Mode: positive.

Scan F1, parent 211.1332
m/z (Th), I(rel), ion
211.133, 0.04, C12H19O3+ precursor
193.123, 0.04, 
193.050, 0.04, 
177.091, 0.03, 
170.126, 0.03, 
169.122, 0.27, C10H17O2+ loss of C2H2O
163.039, 0.04, 
155.070, 0.06, C8H11O3+ loss of C4H8
153.091, 0.18, C9H13O2+ loss of C3H6O
151.112, 0.11, C10H15O+ loss of C2H4O2
150.092, 0.04, 
149.060, 0.10, C9H9O2+ loss of C3H10O
140.047, 0.03, 
135.081, 0.16, C9H11O+ loss of C3H8O2
133.101, 0.07, C10H13+ loss of C2H6O3
123.081, 0.03, 
111.081, 0.04, 
109.101, 0.03, 
109.065, 0.24, C7H9O+ loss of C5H10O2
107.086, 0.07, C8H11+ loss of C4H8O3
105.034, 0.06, C7H5O+ loss of C5H14O2
100.047, 0.06, 
99.044, 1.00, C5H7O2+ loss of C7H12O
96.053, 0.03, 
95.086, 0.05, C7H11+ loss of C5H8O3
95.049, 0.56, C6H7O+ loss of C6H12O2
93.070, 0.07, C7H9+ loss of C5H10O3
71.049, 0.14, C4H7O+ loss of C8H12O2
Assignment: Composition C12H19O3+; not identified further. Confidence 1.00. RT 125 s.

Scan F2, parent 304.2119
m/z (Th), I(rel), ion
269.138, 0.47, 
253.143, 0.28, 
251.128, 0.65, 
243.159, 0.44, C13H23O4+ loss of C2H7NO
233.117, 0.22, 
225.149, 0.49, C13H21O3+ loss of C2H9NO2
223.133, 0.28, C13H19O3+ loss of C2H11NO2
209.118, 0.64, C12H17O3+ loss of C3H13NO2
207.138, 0.39, C13H19O2+ loss of C2H11NO3
167.107, 0.29, C10H15O2+ loss of C5H15NO3
165.091, 0.21, C10H13O2+ loss of C5H17NO3
153.091, 0.28, C9H13O2+ loss of C6H17NO3
143.118, 0.22, 
143.107, 0.72, C8H15O2+ loss of C7H15NO3
138.063, 0.57, 
137.060, 1.00, C8H9O2+ loss of C7H21NO3
132.029, 0.29, C4H6NO4+ loss of C11H24O
127.076, 0.30, C7H11O2+ loss of C8H19NO3
125.060, 0.72, C7H9O2+ loss of C8H21NO3
111.081, 0.33, C7H11O+ loss of C8H19NO4
109.065, 0.40, C7H9O+ loss of C8H21NO4
101.060, 0.33, C5H9O2+
99.044, 0.43, C5H7O2+
95.049, 0.43, C6H7O+
86.096, 0.27, C5H12N+
85.065, 0.22, C5H9O+
84.081, 0.25, C5H10N+
81.070, 0.24, C6H9+
Assignment: Composition C15H30NO5+; not identified further. Another ion of the same compound would help confirm this. Confidence 0.90. RT 128 s.

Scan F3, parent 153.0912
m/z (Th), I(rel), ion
153.091, 0.10, C9H13O2+ precursor
149.962, 0.03, 
139.039, 0.03, 
137.060, 0.02, 
135.081, 0.14, C9H11O+ loss of H2O
131.975, 0.06, 
130.017, 0.08, 
125.096, 0.03, 
125.060, 0.08, C7H9O2+ loss of C2H4
113.964, 0.35, 
111.081, 0.09, C7H11O+ loss of C2H2O
111.044, 0.03, 
109.101, 0.04, C8H13+ loss of CO2
109.065, 0.05, C7H9O+ loss of C2H4O
107.086, 0.14, C8H11+ loss of CH2O2
102.022, 0.04, 
97.065, 0.03, 
96.053, 0.06, 
95.085, 0.04, 
95.049, 1.00, C6H7O+ loss of C3H6O
93.070, 0.23, C7H9+ loss of C2H4O2
91.054, 0.03, 
90.948, 0.03, 
81.070, 0.06, C6H9+ loss of C3H4O2
79.054, 0.07, C6H7+ loss of C3H6O2
72.937, 0.13, 
71.049, 0.02, 
67.055, 0.04, 
Assignment: Composition C9H13O2+; not identified further. Confidence 1.00. Possibly an in-source product of F1. RT 128 s.

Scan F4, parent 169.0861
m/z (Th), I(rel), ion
169.086, 0.24, C9H13O3+ precursor
153.091, 0.07, 
151.076, 0.21, C9H11O2+ loss of H2O
151.039, 0.09, 
146.030, 0.08, 
142.095, 0.08, 
141.091, 1.00, C8H13O2+ loss of CO
141.055, 0.15, C7H9O3+ loss of C2H4
125.096, 0.08, C8H13O+ loss of CO2
125.060, 0.20, C7H9O2+ loss of C2H4O
123.117, 0.07, 
123.081, 0.56, C8H11O+ loss of CH2O2
111.081, 0.11, C7H11O+ loss of C2H2O2
111.044, 0.59, C6H7O2+ loss of C3H6O
109.065, 0.68, C7H9O+ loss of C2H4O2
107.086, 0.15, C8H11+ loss of CH2O3
105.070, 0.14, C8H9+ loss of CH2O2 + H2O
100.112, 0.07, 
99.081, 0.09, C6H11O+ loss of C3H2O2
99.044, 0.22, C5H7O2+ loss of C4H6O
95.086, 0.41, C7H11+ loss of C2H2O3
95.049, 0.07, C6H7O+ loss of C3H6O2
93.070, 0.08, C7H9+ loss of C2H4O3
83.049, 0.07, C5H7O+ loss of C4H6O2
81.070, 0.39, C6H9+ loss of C3H4O3
79.054, 0.10, C6H7+ loss of C3H6O3
71.049, 0.10, C4H7O+ loss of C5H6O2
67.055, 0.09, C5H7+ loss of C4H6O3
Assignment: Composition C9H13O3+; not identified further. Confidence 1.00. RT 128 s.
Candidates, with the chance of each: 7% 4,7-dioxononanoic acid, CCC(=O)CCC(=O)CCC(=O)O as [M+H-H2O]+ | 4% Epoxyoxophorone, CC1(C)CC(=O)C2OC2(C)C1=O as [M+H]+ | 89% not listed

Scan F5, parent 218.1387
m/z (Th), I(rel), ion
184.105, 0.10, 
183.102, 1.00, C10H15O3+ loss of H2O + NH3
181.123, 0.05, 
166.095, 0.03, 
165.091, 0.28, C10H13O2+ loss of 2 H2O + NH3
161.081, 0.03, 
160.076, 0.08, 
155.107, 0.18, C9H15O2+ loss of CH5NO2
153.091, 0.04, 
147.081, 0.05, C10H11O+ loss of H9NO3
144.074, 0.06, 
143.071, 0.25, C7H11O3+ loss of C3H9NO
141.091, 0.05, C8H13O2+ loss of C2H7NO2
137.096, 0.11, C9H13O+ loss of CH7NO3
127.076, 0.07, C7H11O2+ loss of C3H9NO2
125.060, 0.09, C7H9O2+ loss of C3H11NO2
123.081, 0.09, C8H11O+ loss of C2H9NO3
119.086, 0.05, C9H11+ loss of CH9NO4
109.101, 0.04, C8H13+ loss of C2H7NO4
99.044, 0.27, C5H7O2+ loss of C5H13NO2
97.065, 0.07, C6H9O+ loss of C4H11NO3
95.086, 0.07, C7H11+ loss of C3H9NO4
93.070, 0.04, C7H9+ loss of C3H11NO4
81.070, 0.04, C6H9+ loss of C4H11NO4
79.054, 0.04, C6H7+ loss of C4H13NO4
71.049, 0.03, 
69.070, 0.11, C5H9+ loss of C5H11NO4
57.034, 0.04, 
Assignment: Composition C10H20NO4+; not identified further. Confidence 1.00. RT 129 s.

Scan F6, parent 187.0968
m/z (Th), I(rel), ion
187.097, 0.07, C9H15O4+ precursor
169.086, 0.15, C9H13O3+ loss of H2O
152.079, 0.04, 
151.075, 0.38, C9H11O2+ loss of 2 H2O
141.091, 0.11, C8H13O2+ loss of CH2O2
133.065, 0.03, 
125.060, 0.03, 
124.084, 0.09, 
123.081, 1.00, C8H11O+ loss of CH2O2 + H2O
105.070, 0.12, C8H9+ loss of CH6O4
97.065, 0.03, 
96.089, 0.02, 
95.086, 0.33, C7H11+ loss of C2H4O4
81.070, 0.17, C6H9+ loss of C3H6O4
79.054, 0.09, C6H7+ loss of C3H8O4
Assignment: Composition C9H15O4+; not identified further. Confidence 1.00. RT 133 s.

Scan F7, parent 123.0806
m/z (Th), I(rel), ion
123.081, 1.00, C8H11O+ precursor
112.040, 0.01, 
105.070, 0.11, C8H9+ loss of H2O
100.024, 0.05, 
97.065, 0.01, 
96.089, 0.06, 
96.081, 0.02, 
96.044, 0.03, 
95.086, 0.62, C7H11+ loss of CO
95.049, 0.10, C6H7O+ loss of C2H4
93.070, 0.08, C7H9+ loss of CH2O
88.023, 0.07, 
81.070, 0.23, C6H9+ loss of C2H2O
81.034, 0.01, 
80.058, 0.03, 
79.054, 0.37, C6H7+ loss of C2H4O
79.018, 0.21, C5H3O+ loss of C3H8
70.013, 0.07, 
68.058, 0.02, 
67.055, 0.32, C5H7+ loss of C3H4O
65.039, 0.01, 
57.034, 0.01, 
56.965, 0.04, 
55.055, 0.04, C4H7+ loss of C4H4O
55.018, 0.02, 
Assignment: Composition C8H11O+; not identified further. Confidence 1.00. RT 133 s.

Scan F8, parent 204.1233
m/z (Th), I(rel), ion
188.100, 0.06, 
187.097, 0.57, C9H15O4+ loss of NH3
171.102, 0.04, 
170.089, 0.06, 
169.086, 0.54, C9H13O3+ loss of H2O + NH3
152.079, 0.09, 
151.076, 0.86, C9H11O2+ loss of 2 H2O + NH3
143.107, 0.04, C8H15O2+ loss of CH3NO2
141.091, 0.22, C8H13O2+ loss of CH5NO2
133.065, 0.04, C9H9O+ loss of H9NO3
124.084, 0.09, 
123.081, 1.00, C8H11O+ loss of CH7NO3
105.070, 0.09, C8H9+ loss of CH9NO4
95.086, 0.20, C7H11+ loss of C2H7NO4
81.070, 0.13, C6H9+ loss of C3H9NO4
79.054, 0.07, C6H7+ loss of C3H11NO4
Assignment: Composition C9H18NO4+; not identified further. Confidence 1.00. RT 133 s.

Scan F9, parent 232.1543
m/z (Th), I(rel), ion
217.107, 0.05, 
199.097, 0.03, 
197.118, 0.03, 
197.081, 0.02, 
186.149, 0.02, 
179.107, 0.03, 
179.071, 0.05, 
169.086, 0.03, 
168.138, 0.03, 
159.100, 0.03, 
158.096, 0.05, 
157.086, 0.20, C8H13O3+ loss of C3H9NO
151.075, 0.05, C9H11O2+ loss of C2H11NO2
139.076, 1.00, C8H11O2+ loss of C3H11NO2
123.081, 0.03, 
121.065, 0.02, 
111.081, 0.54, C7H11O+ loss of C4H11NO3
99.044, 0.04, 
97.065, 0.04, C6H9O+ loss of C5H13NO3
93.070, 0.03, 
Assignment: Composition C11H22NO4+; not identified further. Confidence 1.00. RT 138 s.

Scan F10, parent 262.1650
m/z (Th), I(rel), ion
246.142, 0.08, 
245.138, 0.65, C12H21O5+ loss of NH3
227.128, 0.31, C12H19O4+ loss of H2O + NH3
210.121, 0.09, 
209.117, 0.72, C12H17O3+ loss of 2 H2O + NH3
198.121, 0.05, 
197.118, 0.32, C11H17O3+ loss of CH7NO2
193.123, 0.05, 
191.107, 0.27, C12H15O2+ loss of H9NO3
183.138, 0.05, C11H19O2+ loss of CH5NO3
181.123, 0.11, C11H17O2+ loss of CH7NO3
179.107, 0.22, C11H15O2+ loss of CH9NO3
168.110, 0.06, 
167.107, 0.43, C10H15O2+ loss of C2H9NO3
163.112, 0.19, C11H15O+ loss of CH9NO4
151.112, 0.08, C10H15O+ loss of C2H9NO4
149.096, 0.12, C10H13O+ loss of C2H11NO4
139.076, 0.09, C8H11O2+ loss of C4H13NO3
129.055, 0.13, C6H9O3+ loss of C6H15NO2
123.081, 0.06, C8H11O+ loss of C4H13NO4
120.081, 0.85, 
116.071, 1.00, 
111.081, 0.06, C7H11O+ loss of C5H13NO4
101.060, 0.20, C5H9O2+ loss of C7H15NO3
99.044, 0.06, C5H7O2+ loss of C7H17NO3
83.049, 0.05, C5H7O+ loss of C7H17NO4
81.070, 0.36, C6H9+ loss of C6H15NO5
70.065, 0.18, 
Assignment: Composition C12H24NO5+; not identified further. Confidence 1.00. RT 140 s.

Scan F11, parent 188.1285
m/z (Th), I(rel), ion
171.117, 0.16, 
171.102, 0.29, C9H15O3+ loss of NH3
170.118, 0.21, C9H16NO2+ loss of H2O
169.086, 0.12, 
156.102, 0.19, C8H14NO2+ loss of CH4O
153.091, 1.00, C9H13O2+ loss of H2O + NH3
151.076, 0.14, 
147.117, 0.19, 
138.092, 0.35, 
135.081, 0.54, C9H11O+ loss of 2 H2O + NH3
125.096, 0.70, C8H13O+ loss of CH5NO2
123.081, 0.46, C8H11O+ loss of CH7NO2
119.086, 0.12, 
111.081, 0.54, C7H11O+ loss of C2H7NO2
110.097, 0.15, 
109.102, 0.18, C8H13+ loss of CH5NO3
109.065, 0.19, C7H9O+ loss of C2H9NO2
107.086, 0.59, C8H11+ loss of CH7NO3
105.070, 0.16, C8H9+ loss of CH9NO3
95.086, 0.18, C7H11+ loss of C2H7NO3
93.070, 0.44, C7H9+ loss of C2H9NO3
86.060, 0.43, 
83.086, 0.14, C6H11+ loss of C3H7NO3
81.070, 0.33, C6H9+ loss of C3H9NO3
79.054, 0.23, C6H7+ loss of C3H11NO3
71.050, 0.18, C4H7O+ loss of C5H11NO2
69.070, 0.12, C5H9+ loss of C4H9NO3
67.055, 0.14, C5H7+ loss of C4H11NO3
Assignment: Composition C9H18NO3+; not identified further. Confidence 1.00. RT 140 s.

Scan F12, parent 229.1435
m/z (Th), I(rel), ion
214.087, 0.05, 
213.112, 0.09, C11H17O4+ loss of CH4
211.133, 0.10, C12H19O3+ loss of H2O
195.102, 0.13, C11H15O3+ loss of CH6O
193.123, 0.16, C12H17O2+ loss of 2 H2O
175.112, 0.07, C12H15O+ loss of 3 H2O
169.122, 0.33, C10H17O2+ loss of C2H4O2
167.107, 0.05, C10H15O2+ loss of C2H6O2
165.128, 0.07, C11H17O+ loss of CH2O2 + H2O
158.097, 0.13, 
153.091, 0.44, C9H13O2+ loss of C3H8O2
151.112, 0.18, C10H15O+ loss of C2H6O3
149.096, 0.05, C10H13O+ loss of C2H8O3
147.117, 0.06, C11H15+ loss of CH6O4
135.081, 0.19, C9H11O+ loss of C3H10O3
133.101, 0.12, C10H13+ loss of C2H8O4
125.060, 0.20, C7H9O2+ loss of C5H12O2
123.081, 0.09, C8H11O+ loss of C4H10O3
111.081, 0.06, C7H11O+ loss of C5H10O3
109.065, 0.33, C7H9O+ loss of C5H12O3
107.086, 0.09, C8H11+ loss of C4H10O4
105.070, 0.06, C8H9+ loss of C4H12O4
99.044, 1.00, C5H7O2+ loss of C7H14O2
95.086, 0.14, C7H11+ loss of C5H10O4
95.049, 0.72, C6H7O+ loss of C6H14O3
93.070, 0.10, C7H9+ loss of C5H12O4
81.070, 0.08, C6H9+ loss of C6H12O4
71.049, 0.12, C4H7O+ loss of C8H14O3
Assignment: Ion C12H21O4+, likely [M+H]+ of C12H20O4; structure open. Confidence 0.95. RT 141 s.

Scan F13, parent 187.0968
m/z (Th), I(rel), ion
187.097, 0.07, C9H15O4+ precursor
169.086, 0.07, C9H13O3+ loss of H2O
152.079, 0.02, 
151.075, 0.19, C9H11O2+ loss of 2 H2O
141.091, 0.17, C8H13O2+ loss of CH2O2
124.084, 0.10, 
123.081, 1.00, C8H11O+ loss of CH2O2 + H2O
105.070, 0.13, C8H9+ loss of CH6O4
101.023, 0.02, 
96.089, 0.03, 
95.085, 0.44, C7H11+ loss of C2H4O4
81.070, 0.29, C6H9+ loss of C3H6O4
79.054, 0.14, C6H7+ loss of C3H8O4
67.055, 0.02, 
Assignment: Composition C9H15O4+; not identified further. Confidence 1.00. RT 144 s.

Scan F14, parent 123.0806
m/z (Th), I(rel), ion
123.081, 0.87, C8H11O+ precursor
107.085, 0.04, 
106.073, 0.03, 
105.070, 0.27, C8H9+ loss of H2O
100.024, 0.06, 
96.089, 0.08, 
96.044, 0.03, 
95.086, 0.83, C7H11+ loss of CO
95.049, 0.13, C6H7O+ loss of C2H4
93.070, 0.09, C7H9+ loss of CH2O
88.023, 0.10, 
83.049, 0.03, 
82.073, 0.02, 
81.070, 0.35, C6H9+ loss of C2H2O
81.034, 0.02, 
80.058, 0.08, 
79.054, 1.00, C6H7+ loss of C2H4O
79.018, 0.34, C5H3O+ loss of C3H8
70.013, 0.09, 
68.058, 0.03, 
67.055, 0.45, C5H7+ loss of C3H4O
56.965, 0.08, 
55.055, 0.05, C4H7+ loss of C4H4O
55.018, 0.05, C3H3O+ loss of C5H8
Assignment: Composition C8H11O+; not identified further. Confidence 1.00. Co-elutes with F13, which gives this ion as a fragment: possibly formed in the source. RT 145 s.

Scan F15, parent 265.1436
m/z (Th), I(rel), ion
265.143, 1.00, C15H21O4+ precursor
247.133, 0.15, C15H19O3+ loss of H2O
229.122, 0.11, C15H17O2+ loss of 2 H2O
211.112, 0.08, C15H15O+ loss of 3 H2O
201.128, 0.08, C14H17O+ loss of CH2O2 + H2O
199.112, 0.08, C14H15O+ loss of CH6O3
193.086, 0.52, C11H13O3+ loss of C4H8O
189.091, 0.13, C12H13O2+ loss of C3H8O2
187.112, 0.15, C13H15O+ loss of C2H6O3
175.076, 0.31, C11H11O2+ loss of C4H10O2
173.097, 0.10, C12H13O+ loss of C3H8O3
161.096, 0.08, C11H13O+ loss of C4H8O3
159.117, 0.18, C12H15+ loss of C3H6O4
159.081, 0.18, C11H11O+ loss of C4H10O3
155.107, 0.08, C9H15O2+ loss of C6H6O2
149.096, 0.08, C10H13O+ loss of C5H8O3
147.081, 0.25, C10H11O+ loss of C5H10O3
145.101, 0.15, C11H13+ loss of C4H8O4
133.065, 0.12, C9H9O+ loss of C6H12O3
131.086, 0.11, C10H11+ loss of C5H10O4
123.081, 0.08, C8H11O+ loss of C7H10O3
121.101, 0.10, C9H13+ loss of C6H8O4
119.086, 0.16, C9H11+ loss of C6H10O4
111.044, 0.43, C6H7O2+ loss of C9H14O2
109.065, 0.11, C7H9O+ loss of C8H12O3
105.070, 0.11, C8H9+ loss of C7H12O4
95.049, 0.14, C6H7O+ loss of C9H14O3
93.070, 0.10, C7H9+ loss of C8H12O4
Assignment: Composition C15H21O4+; not identified further. Confidence 1.00. RT 147 s.

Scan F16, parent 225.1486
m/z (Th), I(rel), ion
225.149, 0.20, C13H21O3+ precursor
207.138, 0.70, C13H19O2+ loss of H2O
189.128, 0.25, C13H17O+ loss of 2 H2O
179.143, 0.26, C12H19O+ loss of CH2O2
167.107, 0.24, C10H15O2+ loss of C3H6O
165.128, 0.31, C11H17O+ loss of C2H4O2
161.133, 0.57, C12H17+ loss of CH2O2 + H2O
149.096, 0.83, C10H13O+ loss of C3H8O2
147.117, 0.20, C11H15+ loss of C2H6O3
143.107, 0.40, C8H15O2+ loss of C5H6O
141.091, 0.18, C8H13O2+ loss of C5H8O
139.076, 0.18, C8H11O2+ loss of C5H10O
137.096, 0.26, C9H13O+ loss of C4H8O2
125.096, 0.34, C8H13O+ loss of C5H8O2
123.081, 1.00, C8H11O+ loss of C5H10O2
121.101, 0.65, C9H13+ loss of C4H8O3
119.086, 0.58, C9H11+ loss of C4H10O3
109.065, 0.34, C7H9O+ loss of C6H12O2
107.086, 0.49, C8H11+ loss of C5H10O3
105.070, 0.27, C8H9+ loss of C5H12O3
99.044, 0.85, C5H7O2+ loss of C8H14O
97.101, 0.22, C7H13+ loss of C6H8O3
95.086, 0.20, C7H11+ loss of C6H10O3
95.049, 0.23, C6H7O+ loss of C7H14O2
93.070, 0.24, C7H9+ loss of C6H12O3
85.065, 0.19, C5H9O+ loss of C8H12O2
71.049, 0.19, C4H7O+ loss of C9H14O2
69.034, 0.17, C4H5O+ loss of C9H16O2
Assignment: Composition C13H21O3+; not identified further. Confidence 1.00. RT 148 s.

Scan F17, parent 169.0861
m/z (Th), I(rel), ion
169.086, 0.13, C9H13O3+ precursor
153.091, 0.09, 
151.076, 0.29, C9H11O2+ loss of H2O
138.092, 0.08, 
135.081, 0.10, 
125.096, 0.28, C8H13O+ loss of CO2
124.112, 0.09, 
124.084, 0.10, 
123.081, 0.97, C8H11O+ loss of CH2O2
111.081, 0.25, C7H11O+ loss of C2H2O2
111.044, 0.17, C6H7O2+ loss of C3H6O
109.101, 0.08, 
109.065, 0.38, C7H9O+ loss of C2H4O2
107.086, 0.29, C8H11+ loss of CH2O3
105.070, 0.22, C8H9+ loss of CH2O2 + H2O
99.044, 0.07, C5H7O2+ loss of C4H6O
97.101, 0.16, C7H13+ loss of C2O3
97.065, 0.07, C6H9O+ loss of C3H4O2
96.089, 0.07, 
95.086, 1.00, C7H11+ loss of C2H2O3
93.070, 0.18, C7H9+ loss of C2H4O3
83.086, 0.17, C6H11+ loss of C3H2O3
81.070, 0.60, C6H9+ loss of C3H4O3
79.054, 0.42, C6H7+ loss of C3H6O3
69.034, 0.09, C4H5O+ loss of C5H8O2
67.055, 0.16, C5H7+ loss of C4H6O3
57.034, 0.08, C3H5O+ loss of C6H8O2
55.055, 0.12, C4H7+ loss of C5H6O3
Assignment: Composition C9H13O3+; not identified further. Confidence 1.00. RT 150 s.

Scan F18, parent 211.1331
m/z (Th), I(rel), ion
211.132, 0.16, C12H19O3+ precursor
195.102, 0.15, C11H15O3+ loss of CH4
193.123, 0.24, C12H17O2+ loss of H2O
193.084, 0.13, 
177.091, 0.30, C11H13O2+ loss of CH6O
175.112, 0.15, C12H15O+ loss of 2 H2O
153.091, 1.00, C9H13O2+ loss of C3H6O
151.112, 0.19, C10H15O+ loss of C2H4O2
149.096, 0.15, C10H13O+ loss of C2H6O2
149.060, 0.28, C9H9O2+ loss of C3H10O
135.081, 0.33, C9H11O+ loss of C3H8O2
133.101, 0.36, C10H13+ loss of C2H6O3
129.055, 0.13, C6H9O3+ loss of C6H10
125.096, 0.18, C8H13O+ loss of C4H6O2
123.081, 0.16, C8H11O+ loss of C4H8O2
119.086, 0.13, C9H11+ loss of C3H8O3
111.081, 0.15, C7H11O+ loss of C5H8O2
109.065, 0.38, C7H9O+ loss of C5H10O2
107.086, 0.24, C8H11+ loss of C4H8O3
105.070, 0.12, C8H9+ loss of C4H10O3
105.034, 0.19, C7H5O+ loss of C5H14O2
99.044, 0.74, C5H7O2+ loss of C7H12O
95.086, 0.20, C7H11+ loss of C5H8O3
95.049, 0.22, C6H7O+ loss of C6H12O2
93.070, 0.27, C7H9+ loss of C5H10O3
83.086, 0.55, C6H11+ loss of C6H8O3
71.049, 0.16, C4H7O+ loss of C8H12O2
55.055, 0.13, C4H7+ loss of C8H12O3
Assignment: Composition C12H19O3+; not identified further. Confidence 1.00. RT 150 s.

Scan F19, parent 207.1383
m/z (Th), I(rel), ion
207.138, 0.46, C13H19O2+ precursor
189.128, 0.06, C13H17O+ loss of H2O
165.127, 0.06, C11H17O+ loss of C2H2O
161.096, 0.07, C11H13O+ loss of C2H6O
151.112, 0.07, C10H15O+ loss of C3H4O
151.075, 0.06, C9H11O2+ loss of C4H8
150.099, 0.11, 
149.096, 1.00, C10H13O+ loss of C3H6O
147.117, 0.05, C11H15+ loss of C2H4O2
147.081, 0.06, C10H11O+ loss of C3H8O
145.101, 0.05, C11H13+ loss of C2H6O2
135.081, 0.05, C9H11O+ loss of C4H8O
133.101, 0.07, C10H13+ loss of C3H6O2
131.086, 0.11, C10H11+ loss of C3H8O2
123.081, 0.15, C8H11O+ loss of C5H8O
121.101, 0.11, C9H13+ loss of C4H6O2
121.065, 0.06, C8H9O+ loss of C5H10O
119.086, 0.12, C9H11+ loss of C4H8O2
109.065, 0.08, C7H9O+ loss of C6H10O
107.086, 0.22, C8H11+ loss of C5H8O2
105.070, 0.09, C8H9+ loss of C5H10O2
99.080, 0.06, C6H11O+ loss of C7H8O
99.044, 0.13, C5H7O2+ loss of C8H12
93.070, 0.06, C7H9+ loss of C6H10O2
83.049, 0.05, C5H7O+ loss of C8H12O
81.070, 0.05, C6H9+ loss of C7H10O2
71.049, 0.09, C4H7O+ loss of C9H12O
69.034, 0.07, C4H5O+ loss of C9H14O
Assignment: Composition C13H19O2+; not identified further. Confidence 1.00. RT 150 s.

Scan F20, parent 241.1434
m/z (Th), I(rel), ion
241.142, 0.19, C13H21O4+ precursor
223.133, 0.24, C13H19O3+ loss of H2O
207.138, 0.29, 
207.102, 0.22, C12H15O3+ loss of CH6O
205.123, 0.16, C13H17O2+ loss of 2 H2O
189.091, 0.17, C12H13O2+ loss of CH8O2
179.107, 0.21, C11H15O2+ loss of C2H6O2
165.091, 0.23, C10H13O2+ loss of C3H8O2
163.112, 0.15, C11H15O+ loss of C2H6O3
161.096, 0.29, C11H13O+ loss of C2H8O3
149.096, 0.28, C10H13O+ loss of C3H8O3
147.081, 0.15, C10H11O+ loss of C3H10O3
141.091, 0.14, C8H13O2+ loss of C5H8O2
137.097, 0.18, C9H13O+ loss of C4H8O3
135.081, 0.19, C9H11O+ loss of C4H10O3
125.096, 0.20, C8H13O+ loss of C5H8O3
123.081, 0.32, C8H11O+ loss of C5H10O3
119.086, 0.17, C9H11+ loss of C4H10O4
113.060, 0.13, C6H9O2+ loss of C7H12O2
111.081, 0.16, C7H11O+ loss of C6H10O3
109.065, 0.23, C7H9O+ loss of C6H12O3
107.086, 0.26, C8H11+ loss of C5H10O4
101.060, 0.14, C5H9O2+ loss of C8H12O2
99.044, 1.00, C5H7O2+ loss of C8H14O2
97.065, 0.14, C6H9O+ loss of C7H12O3
95.086, 0.17, C7H11+ loss of C6H10O4
95.049, 0.23, C6H7O+ loss of C7H14O3
71.049, 0.25, C4H7O+ loss of C9H14O3
Assignment: Composition C13H21O4+; not identified further. Confidence 0.98. RT 154 s.

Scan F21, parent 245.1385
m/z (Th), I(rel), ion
229.107, 0.43, C11H17O5+ loss of CH4
227.128, 0.13, C12H19O4+ loss of H2O
211.133, 0.06, 
211.097, 0.18, C11H15O4+ loss of CH6O
209.154, 0.12, 
209.118, 0.10, C12H17O3+ loss of 2 H2O
193.086, 0.11, C11H13O3+ loss of CH8O2
191.107, 0.22, C12H15O2+ loss of 3 H2O
189.091, 0.10, 
183.102, 0.43, C10H15O3+ loss of C2H6O2
181.123, 0.14, C11H17O2+ loss of CH2O2 + H2O
169.086, 0.91, C9H13O3+ loss of C3H8O2
165.091, 0.10, C10H13O2+ loss of C2H8O3
163.112, 0.23, C11H15O+ loss of CH6O4
151.112, 0.11, C10H15O+ loss of C2H6O4
149.096, 0.10, C10H13O+ loss of C2H8O4
141.091, 0.09, C8H13O2+ loss of C4H8O3
133.101, 0.10, C10H13+ loss of C2H8O5
127.112, 0.07, C8H15O+ loss of C4H6O4
123.081, 0.28, C8H11O+ loss of C4H10O4
122.105, 0.11, 
121.101, 1.00, C9H13+ loss of C3H8O5
119.086, 0.11, C9H11+ loss of C3H10O5
109.101, 0.11, C8H13+ loss of C4H8O5
107.086, 0.08, C8H11+ loss of C4H10O5
99.044, 0.10, C5H7O2+ loss of C7H14O3
93.070, 0.06, C7H9+ loss of C5H12O5
71.049, 0.07, C4H7O+ loss of C8H14O4
Assignment: Ion C12H21O5+, likely [M+H]+ of C12H20O5; structure open. Confidence 0.94. RT 156 s.

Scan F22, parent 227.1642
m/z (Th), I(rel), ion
209.154, 0.45, C13H21O2+ loss of H2O
191.143, 0.24, C13H19O+ loss of 2 H2O
183.102, 0.12, C10H15O3+ loss of C3H8
173.133, 0.23, C13H17+ loss of 3 H2O
169.086, 0.31, C9H13O3+ loss of C4H10
167.107, 0.14, C10H15O2+ loss of C3H8O
165.091, 0.13, C10H13O2+ loss of C3H10O
163.112, 0.11, C11H15O+ loss of C2H8O2
151.112, 0.54, C10H15O+ loss of C3H8O2
149.133, 0.12, C11H17+ loss of C2H6O3
149.096, 0.25, C10H13O+ loss of C3H10O2
141.091, 0.14, C8H13O2+ loss of C5H10O
135.081, 0.16, 
133.101, 0.44, C10H13+ loss of C3H10O3
131.086, 0.14, C10H11+ loss of C3H12O3
127.112, 0.27, C8H15O+ loss of C5H8O2
123.081, 1.00, C8H11O+ loss of C5H12O2
121.101, 0.34, C9H13+ loss of C4H10O3
119.086, 0.17, C9H11+ loss of C4H12O3
109.101, 0.42, C8H13+ loss of C5H10O3
107.086, 0.18, C8H11+ loss of C5H12O3
105.070, 0.12, C8H9+ loss of C5H14O3
99.080, 0.12, C6H11O+ loss of C7H12O2
99.044, 0.21, C5H7O2+ loss of C8H16O
95.086, 0.12, C7H11+ loss of C6H12O3
93.070, 0.15, C7H9+ loss of C6H14O3
85.065, 0.15, C5H9O+ loss of C8H14O2
71.049, 0.30, C4H7O+ loss of C9H16O2
Assignment: Composition C13H23O3+; not identified further. Confidence 1.00. RT 158 s.
